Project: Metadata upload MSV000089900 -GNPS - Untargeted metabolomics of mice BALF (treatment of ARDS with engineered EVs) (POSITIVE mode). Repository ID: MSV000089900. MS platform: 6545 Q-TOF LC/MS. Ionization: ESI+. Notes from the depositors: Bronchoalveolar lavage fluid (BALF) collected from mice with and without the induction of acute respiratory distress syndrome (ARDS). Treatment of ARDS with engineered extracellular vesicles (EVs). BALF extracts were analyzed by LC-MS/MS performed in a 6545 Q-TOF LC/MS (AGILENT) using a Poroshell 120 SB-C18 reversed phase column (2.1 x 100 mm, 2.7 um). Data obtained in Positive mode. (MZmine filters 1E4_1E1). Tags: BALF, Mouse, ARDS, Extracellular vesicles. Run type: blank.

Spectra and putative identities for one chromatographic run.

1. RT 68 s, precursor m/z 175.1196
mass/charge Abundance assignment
70.0647 999 C4H8N+
60.0554 706
116.0700 405 C5H10NO2+ (loss of CH5N3)
175.1203 195 C6H15N4O2+ (precursor)
130.0971 134 C5H12N3O+ (loss of CH3NO)
158.0921 107 C6H12N3O2+ (loss of NH3)
72.0800 100 C4H10N+
71.0483 76 C4H7O+
115.0830 75
117.0718 68
141.0623 65
114.1030 59
98.0579 46
106.9505 27
Best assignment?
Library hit: Arginine; C6H14N4O2; [M+H]+; N=C(N)NCCCC(N)C(=O)O. (Organic acids and derivatives / Carboxylic acids and derivatives)

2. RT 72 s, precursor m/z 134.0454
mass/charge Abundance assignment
74.0236 999 C2H4NO2+ (loss of C2H4O2)
88.0395 330 C3H6NO2+ (loss of CH2O2)
70.0300 178 C3H4NO+ (loss of CH2O2 + H2O)
75.0261 76
101.9865 50
89.0451 37
87.0538 32
116.0332 31
116.9311 25
100.9718 22
Identity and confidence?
[M+H]+ of C4H7NO4: Aspartic acid, NC(CC(=O)O)C(=O)O. Likely class: Carboxylic acids and derivatives. (p = 0.93).
Candidates for C4H7NO4 [M+H]+, with the chance of each: Aspartic acid, NC(CC(=O)O)C(=O)O 93% | not listed 7%

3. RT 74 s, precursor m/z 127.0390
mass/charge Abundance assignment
69.0336 999 C4H5O+ (loss of C2H2O2)
81.0331 288 C5H5O+ (loss of CH2O2)
53.0375 199 C4H5+ (loss of C2H2O3)
97.0272 173 C5H5O2+ (loss of CH2O)
109.0274 170 C6H5O2+ (loss of H2O)
75.0038 89
55.0178 84 C3H3O+ (loss of C3H4O2)
99.0403 77
71.0500 75 C4H7O+ (loss of C2O2)
79.0126 62
83.0108 38
What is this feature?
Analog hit: Monomethyl glutaric acid | COC(=O)CCCC(=O)O | [M+H-H2O]+ | delta -2.0157 | -H2. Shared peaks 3, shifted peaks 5. Ion formula C6H7O3+. Treat the relationship as a lead only.

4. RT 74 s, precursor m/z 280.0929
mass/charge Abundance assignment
221.0196 999 C5H11NaO6P+ (loss of C3H9N)
104.1062 596 C5H14NO+ choline
86.0972 355 C5H12N+
118.0840 133
98.9805 117
114.9490 103
109.0302 90 C6H5O2+
222.1249 55
104.1271 51
174.9702 35
176.9940 30
221.0687 25
221.9748 22
Annotation?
[M+Na]+ of C8H20NO6P: Glycero-3-phosphocholine, C[N+](C)(C)CCOP(=O)([O-])OCC(O)CO. Likely class: Glycerophospholipids. (p = 0.95).
Candidates for C8H20NO6P [M+Na]+, with the chance of each: Glycero-3-phosphocholine, C[N+](C)(C)CCOP(=O)([O-])OCC(O)CO 95% | not listed 5%

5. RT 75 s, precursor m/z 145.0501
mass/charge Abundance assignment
85.0283 999 C4H5O2+ (loss of C2H4O2)
69.0338 913 C4H5O+ (loss of C2H4O3)
97.0283 489 C5H5O2+ (loss of CH4O2)
57.0343 223 C3H5O+ (loss of C3H4O3)
55.0174 204 C3H3O+ (loss of C3H6O3)
81.0326 191 C5H5O+ (loss of CH2O2 + H2O)
53.0378 189 C4H5+ (loss of C2H4O4)
99.0412 167
61.0267 138
109.0268 92
87.0026 83
68.9957 67 C3HO2+ (loss of C3H8O2)
71.0478 28
70.0046 25
Identity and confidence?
The ion is C6H9O4+. (p = 1.00)

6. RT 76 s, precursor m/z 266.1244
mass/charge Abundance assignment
248.1122 999 C10H18NO6+ (loss of H2O)
230.1025 389 C10H16NO5+ (loss of 2 H2O)
86.0604 170 C4H8NO+
144.0638 108
182.0799 92 C9H12NO3+ (loss of CH8O4)
81.0328 91 C5H5O+
140.0720 79 C7H10NO2+
109.0291 74 C6H5O2+
124.0725 67
194.0795 56
110.0612 54 C6H8NO+
98.0602 52 C5H8NO+
164.0687 51
248.0799 45
87.0444 44 C4H7O2+
188.0892 41
266.1242 37 C10H20NO7+ (precursor)
97.0257 37
99.0430 36 C5H7O2+
212.0912 35 C10H14NO4+ (loss of 3 H2O)
158.9942 27
116.0676 23
84.9563 21
104.1054 20
Which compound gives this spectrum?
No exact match. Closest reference: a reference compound, O=CC(NCC(O)C(O)CO)C(O)C(O)C(O)CO ([M+H]+ 284.1340), shifted by -18.0106 (-H2O). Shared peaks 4, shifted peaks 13. Ion formula C10H20NO7+. Treat the relationship as a lead only.

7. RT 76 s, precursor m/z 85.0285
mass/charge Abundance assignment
85.0295 999 C4H5O2+ (precursor)
57.0329 410 C3H5O+ (loss of CO)
55.0184 269 C3H3O+ (loss of CH2O)
59.0119 55 C2H3O2+ (loss of C2H2)
55.0483 16
What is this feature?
The ion is C4H5O2+. Possibly formed in the source. (p = 0.92)

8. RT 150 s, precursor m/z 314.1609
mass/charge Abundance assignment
121.0652 999 C8H9O+
314.1599 205 C15H24NO6+ (precursor)
152.1078 183 C9H14NO+
85.0275 32
Best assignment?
Likely formula C15H23NO6 ([M+H]+, ion C15H24NO6+). (p = 0.99).
Candidates for C15H23NO6 [M+H]+, with the chance of each: CNCCc1ccc(OC2OC(CO)C(O)C(O)C2O)cc1 (in silico) 23% | not listed 77%

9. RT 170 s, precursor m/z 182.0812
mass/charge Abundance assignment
136.0766 999 C8H10NO+ (loss of CH2O2)
123.0446 240 C7H7O2+ (loss of C2H5NO)
165.0544 231 C9H9O3+ (loss of NH3)
119.0492 223 C8H7O+ (loss of CH5NO2)
147.0469 135
125.1075 105
140.0431 100
103.0552 97 C8H7+ (loss of CH5NO3)
124.9457 92
128.9215 89
147.0059 77
121.9488 76
101.9378 70
84.9577 68
136.9303 66
164.9715 61
122.0753 53
117.9289 51
91.0516 50
138.9133 40
109.0664 37
163.8989 31
150.9522 30
137.9162 28
118.9651 24
What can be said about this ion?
Likely formula C9H11NO3 ([M+H]+, ion C9H12NO3+). Likely class: Carboxylic acids and derivatives. (p = 0.97).
Candidates for C9H11NO3 [M+H]+, with the chance of each: Tyrosine, NC(Cc1ccc(O)cc1)C(=O)O 35% | o-Tyrosine, NC(Cc1ccccc1O)C(=O)O 6% | 3-Hydroxyphenylalanine, NC(Cc1cccc(O)c1)C(=O)O 6% | 2-[(2-hydroxyphenyl)methylamino]acetic acid, O=C(O)CNCc1ccccc1O 3% | not listed 50%

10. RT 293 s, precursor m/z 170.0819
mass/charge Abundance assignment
124.0745 999 C7H10NO+ (loss of CH2O2)
70.0660 700 C4H8N+
170.0810 405 C8H12NO3+ (precursor)
96.0799 325 C6H10N+ (loss of C2H2O3)
94.0647 320 C6H8N+ (loss of C2H4O3)
122.9671 294
121.9405 265
120.9523 252
114.0894 235
142.0854 213 C7H12NO2+ (loss of CO)
152.0377 188
120.0076 178
138.0172 167
56.0490 155 C3H6N+
151.9009 150
152.9742 149
69.0341 141 C4H5O+
134.0262 95
108.0784 88
124.1058 67
138.9624 63
144.1096 58
84.9604 39
Which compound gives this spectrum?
Likely formula C8H11NO3 ([M+H]+, ion C8H12NO3+). (p = 0.92)

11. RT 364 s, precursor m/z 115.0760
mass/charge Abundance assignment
69.0704 999 C5H9+ (loss of CH2O2)
68.9821 448
97.0660 216 C6H9O+ (loss of H2O)
73.0640 209 C4H9O+ (loss of C2H2O)
84.9586 164
67.0528 107 C5H7+ (loss of CH4O2)
115.0762 93 C6H11O2+ (precursor)
91.9562 60
56.9418 59
55.0519 57
86.9507 43
88.9544 31
85.9614 31
85.0847 27
57.9371 23
Annotation?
Likely formula C6H10O2 ([M+H]+, ion C6H11O2+). Likely class: Lactones. (p = 0.97).
Candidates for C6H10O2 [M+H]+, with the chance of each: Caprolactone, O=C1CCCCCO1 14% | 5-Hexanolide, CC1CCCC(=O)O1 10% | Gamma-Caprolactone, CCC1CCC(=O)O1 9% | CC1(C)COC(=O)C1 3% | not listed 64%

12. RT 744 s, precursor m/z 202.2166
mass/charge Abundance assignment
202.2167 999 C12H28NO+ (precursor)
57.0688 237 C4H9+
62.0602 192 C2H8NO+
85.1013 86 C6H13+
184.2074 75 C12H26N+ (loss of H2O)
184.0314 47
138.9598 43
111.9877 40
127.0054 40
166.9925 32
124.9917 31
94.0706 28
170.9250 28
142.9395 20
60.0455 15 C2H6NO+
134.9405 15
152.9128 13
71.0846 12 C5H11+
126.0063 11
100.9869 10
129.8825 8
Best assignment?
Likely formula C12H27NO ([M+H]+, ion C12H28NO+). (p = 0.91)

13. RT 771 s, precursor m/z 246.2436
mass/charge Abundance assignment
246.2428 999 C14H32NO2+ (precursor)
74.0605 644 C3H8NO+
228.2336 566 C14H30NO+ (loss of H2O)
214.9127 318
140.9147 224
170.9289 212
83.0872 176 C6H11+
184.0124 163
88.0753 129 C4H10NO+
69.0706 104 C5H9+
197.0004 82
85.9650 77
206.9343 65
201.0770 62
181.9174 57
228.1789 57
55.0553 55 C4H7+
182.9668 49
150.9478 44
214.2004 43
179.9976 36
188.0257 35
84.9564 35
57.0704 34 C4H9+
224.1402 30
199.9736 28
184.0425 22
159.1326 18
174.1117 15
57.9399 14
What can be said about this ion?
The ion is C14H32NO2+. (p = 0.93)

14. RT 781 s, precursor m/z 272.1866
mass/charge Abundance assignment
195.1384 999 C12H19O2+ (loss of C2H7NO2)
255.1601 155 C14H23O4+ (loss of NH3)
139.0750 114 C8H11O2+
193.1598 91 C13H21O+ (loss of CH5NO3)
167.1437 88 C11H19O+
119.0833 82
209.1560 67 C13H21O2+ (loss of CH5NO2)
109.0999 51 C8H13+
57.0686 47 C4H9+
79.0506 46
98.9845 45
137.0986 42
228.2251 42
151.1435 38
149.1298 34
206.0314 32
83.0864 31
221.0096 30
190.0074 28
253.9332 21
Which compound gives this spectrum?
The ion is C14H26NO4+. This ion alone may not settle the call. (p = 0.93)

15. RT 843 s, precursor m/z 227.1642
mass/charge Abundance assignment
149.1312 999 C11H17+ (loss of C2H6O3)
153.1291 802 C10H17O+ (loss of C3H6O2)
135.1158 515 C10H15+ (loss of C3H8O3)
177.1252 370
83.0884 369
84.9573 366
93.0700 350 C7H9+
134.9412 308
97.0660 291 C6H9O+
111.0806 281 C7H11O+
167.0204 256
69.0686 211 C5H9+
194.9319 196
209.1515 195
78.0452 194
109.1024 194 C8H13+
176.9470 186
81.0686 179 C6H9+
167.1472 132
208.9521 130
95.0862 129 C7H11+
177.0322 129
209.0841 126
144.9252 124
143.0816 116
177.9649 107
97.1003 106 C7H13+
197.0272 105
165.9582 88
90.9777 74
164.9401 71
154.8875 70
91.0514 60
153.0892 57
57.0703 57 C4H9+
57.0335 46 C3H5O+
Annotation?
The ion is C13H23O3+. (p = 0.99).
Candidates for C13H22O3 [M+H]+, with the chance of each: Methyl dihydrojasmonate, CCCCCC1C(=O)CCC1CC(=O)OC 35% | methyl 2-[2-(3-methylbutyl)-3-oxocyclopentyl]acetate, COC(=O)CC1CCC(=O)C1CCC(C)C 11% | not listed 54%

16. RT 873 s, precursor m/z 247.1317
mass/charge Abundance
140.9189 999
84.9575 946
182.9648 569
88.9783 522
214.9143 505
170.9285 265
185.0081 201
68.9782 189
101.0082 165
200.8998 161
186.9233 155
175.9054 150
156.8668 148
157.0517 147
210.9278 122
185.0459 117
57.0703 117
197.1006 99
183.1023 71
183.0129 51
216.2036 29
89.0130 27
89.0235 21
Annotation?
Unassigned.

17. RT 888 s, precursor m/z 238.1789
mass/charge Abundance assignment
221.1543 999 C14H21O2+ (loss of NH3)
238.1805 934 C14H24NO2+ (precursor)
165.0910 186 C10H13O2+ (loss of C4H11N)
57.0695 48 C4H9+
90.9759 26
228.9548 26
151.0787 25
107.9684 21
Annotation?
The ion is C14H24NO2+. (p = 0.99)

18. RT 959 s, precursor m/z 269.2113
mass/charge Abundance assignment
127.1104 999 C8H15O+
71.0853 774 C5H11+
67.0535 513 C5H7+
107.0852 499 C8H11+
121.1023 495 C9H13+
85.0648 431 C5H9O+
251.2041 425 C16H27O2+ (loss of H2O)
83.0866 402 C6H11+
171.1157 351 C13H15+ (loss of C3H14O3)
141.0889 326
93.0689 300 C7H9+
252.1985 281
145.0984 276
81.0714 264 C6H9+
219.0004 249
95.0830 237
135.1158 227 C10H15+
269.2122 220 C16H29O3+ (precursor)
223.2042 212 C15H27O+ (loss of CH2O2)
188.9415 210
113.0966 208 C7H13O+
71.0483 196 C4H7O+
123.1154 180 C9H15+
187.1165 156
122.0573 139
69.0674 135
218.9460 127
219.0854 121
97.0647 119 C6H9O+
97.8763 118
123.8389 72
67.0735 54
122.0705 54
131.0850 48 C10H11+
147.0781 37
127.1599 35
Best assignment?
Best ion formula, uncertain: C16H29O3+. (p = 0.86)
